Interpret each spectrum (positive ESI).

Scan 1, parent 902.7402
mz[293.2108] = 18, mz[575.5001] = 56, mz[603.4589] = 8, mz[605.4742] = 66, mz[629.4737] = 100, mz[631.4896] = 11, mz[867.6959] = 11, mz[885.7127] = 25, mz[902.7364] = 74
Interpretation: Main product ions: 885.7127 C55H97O8+, 629.4737 C39H65O6+, 605.4742 C37H65O6+, 575.5001 C37H67O4+. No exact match. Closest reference: TG 50:4;O2 ([M+NH4]+ 876.7287), shifted by +26.0157 (+C2H2). 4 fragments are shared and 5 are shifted. Likely C55H96O8, observed as [M+NH4]+. Reads as C2H2 more (two carbons and a double bond). The formula is firmer than the structure. tR 8.7 min.

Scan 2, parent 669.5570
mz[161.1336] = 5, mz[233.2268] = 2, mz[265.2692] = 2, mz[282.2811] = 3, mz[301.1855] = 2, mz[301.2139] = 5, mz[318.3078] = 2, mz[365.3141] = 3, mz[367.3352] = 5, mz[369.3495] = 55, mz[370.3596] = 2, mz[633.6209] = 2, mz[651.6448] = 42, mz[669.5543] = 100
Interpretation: Ion formula C42H78KO3+; adduct and structure open. This ion alone may not settle the call. (p = 0.98). tR 8.8 min.

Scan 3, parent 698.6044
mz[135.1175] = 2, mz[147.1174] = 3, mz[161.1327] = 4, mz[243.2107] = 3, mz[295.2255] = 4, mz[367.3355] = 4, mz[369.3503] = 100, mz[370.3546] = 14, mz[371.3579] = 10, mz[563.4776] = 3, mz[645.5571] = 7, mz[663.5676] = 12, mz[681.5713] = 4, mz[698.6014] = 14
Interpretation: Main product ions: 663.5676 C45H75O3+, 369.3503 C27H45+. Ion C45H80NO4+, likely [M+NH4]+ of C45H76O4; structure open. Likely class: Steroids and steroid derivatives. (p = 0.93). tR 8.8 min.

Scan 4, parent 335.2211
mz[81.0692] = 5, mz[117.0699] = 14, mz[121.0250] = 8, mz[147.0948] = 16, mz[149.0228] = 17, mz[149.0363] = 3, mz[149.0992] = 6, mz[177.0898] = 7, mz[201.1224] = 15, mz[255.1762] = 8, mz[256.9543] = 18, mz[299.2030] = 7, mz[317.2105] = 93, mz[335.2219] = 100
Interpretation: Assigned ions: 317.2105 C20H29O3+, 299.2030 C20H27O2+, 255.1762 C18H23O+, 177.0898 C11H13O2+, 149.0228 C8H5O3+, 117.0699 C9H9+. Ion C20H31O4+, likely [M+H]+ of C20H30O4; structure open. (p = 0.73). tR 8.8 min.

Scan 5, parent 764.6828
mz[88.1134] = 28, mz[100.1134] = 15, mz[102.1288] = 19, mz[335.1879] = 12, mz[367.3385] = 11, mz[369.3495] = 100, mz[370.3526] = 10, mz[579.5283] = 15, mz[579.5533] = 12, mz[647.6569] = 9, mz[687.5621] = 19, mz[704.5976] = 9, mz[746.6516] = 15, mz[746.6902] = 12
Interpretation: Assigned ions: 579.5533 C41H71O+, 369.3495 C27H45+. Ion formula C51H90NO3+; adduct and structure open. Likely class: Steroids and steroid derivatives. (p = 0.91). tR 9.2 min.

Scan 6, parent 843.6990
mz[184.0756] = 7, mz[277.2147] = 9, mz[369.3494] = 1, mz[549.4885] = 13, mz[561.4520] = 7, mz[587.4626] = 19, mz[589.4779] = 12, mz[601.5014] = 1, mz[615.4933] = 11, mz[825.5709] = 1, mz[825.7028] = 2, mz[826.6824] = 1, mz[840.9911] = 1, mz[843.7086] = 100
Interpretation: Not annotated. tR 9.2 min.

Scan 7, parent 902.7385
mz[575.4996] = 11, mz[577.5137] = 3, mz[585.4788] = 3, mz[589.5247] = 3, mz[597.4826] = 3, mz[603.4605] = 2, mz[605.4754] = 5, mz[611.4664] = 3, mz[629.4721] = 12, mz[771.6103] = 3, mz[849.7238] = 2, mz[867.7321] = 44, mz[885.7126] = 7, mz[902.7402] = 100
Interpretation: Assigned ions: 885.7126 C55H97O8+, 605.4754 C37H65O6+, 575.4996 C37H67O4+. Ion formula C55H100NO8+; adduct and structure open. Likely class: Glycerolipids. (p = 0.99). tR 9.2 min.

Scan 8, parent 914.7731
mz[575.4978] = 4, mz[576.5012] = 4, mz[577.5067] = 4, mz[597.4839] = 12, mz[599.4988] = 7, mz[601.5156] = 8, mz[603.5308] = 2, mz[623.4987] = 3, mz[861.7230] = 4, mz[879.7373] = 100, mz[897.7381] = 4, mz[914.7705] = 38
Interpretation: Main product ions: 879.7373 C57H99O6+, 601.5156 C39H69O4+, 597.4839 C39H65O4+. Ion C57H104NO7+, likely [M+NH4]+ of C57H100O7; structure open. Likely class: Glycerolipids. (p = 0.98). tR 9.2 min.

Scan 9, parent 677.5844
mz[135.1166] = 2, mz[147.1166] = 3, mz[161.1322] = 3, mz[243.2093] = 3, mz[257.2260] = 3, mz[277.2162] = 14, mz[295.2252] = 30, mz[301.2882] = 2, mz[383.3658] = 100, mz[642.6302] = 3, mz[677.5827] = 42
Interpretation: Fragments: 383.3658 C28H47+, 295.2252 C18H31O3+. Ion C46H77O3+, likely [M+H]+ of C46H76O3; structure open. Likely class: Steroids and steroid derivatives. (p = 0.99). tR 9.6 min.
Chance of each structure for C46H76O3 [M+H]+: CCCCCc1oc(CCCCCCC(=O)OC2CCC3(C)C(=CCC4C3CCC3(C)C(C(C)CCCCC(C)C)CCC43)C2)c(C)c1C (in silico): 0.07; CCCCCC(=O)C=CC=CCCCCCCCC(=O)OC1CCC2(C)C(=CCC3C2CCC2(C)C(C(C)CCCCC(C)C)CCC32)C1 (in silico): 0.03; none of these: 0.90

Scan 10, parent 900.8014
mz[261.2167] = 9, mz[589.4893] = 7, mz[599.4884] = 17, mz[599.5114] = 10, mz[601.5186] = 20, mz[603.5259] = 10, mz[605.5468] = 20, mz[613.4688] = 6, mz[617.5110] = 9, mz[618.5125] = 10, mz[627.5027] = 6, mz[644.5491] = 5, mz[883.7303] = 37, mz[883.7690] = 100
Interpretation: triacylglycerol; TG 54:4; C57H102O6; [M+NH4]+. tR 9.6 min.

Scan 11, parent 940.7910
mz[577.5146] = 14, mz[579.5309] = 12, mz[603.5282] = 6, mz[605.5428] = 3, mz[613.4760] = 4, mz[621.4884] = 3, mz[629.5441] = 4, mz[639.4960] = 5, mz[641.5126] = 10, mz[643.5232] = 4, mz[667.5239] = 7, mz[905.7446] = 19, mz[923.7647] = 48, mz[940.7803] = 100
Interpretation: Ion formula C57H107NNaO7+; adduct and structure open. This ion alone may not settle the call. (p = 0.92). tR 9.7 min.

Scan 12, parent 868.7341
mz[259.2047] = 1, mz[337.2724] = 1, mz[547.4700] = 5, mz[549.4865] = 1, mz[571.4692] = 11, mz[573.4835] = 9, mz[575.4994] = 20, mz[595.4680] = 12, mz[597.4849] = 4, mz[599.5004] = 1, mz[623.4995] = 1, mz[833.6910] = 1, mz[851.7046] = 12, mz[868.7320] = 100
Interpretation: Main product ions: 595.4680 C39H63O4+, 575.4994 C37H67O4+. Ion formula C55H98NO6+; adduct and structure open. Likely class: Glycerolipids. (p = 1.00). tR 9.9 min.

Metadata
Species: Rattus norvegicus
Time: 52 weeks of diet
Genotype: high capacity runner
Treatment: caloric restriction 40%
Method: reversed phase LC-QTOF
Feeding state: Fast
Material: plasma
Project: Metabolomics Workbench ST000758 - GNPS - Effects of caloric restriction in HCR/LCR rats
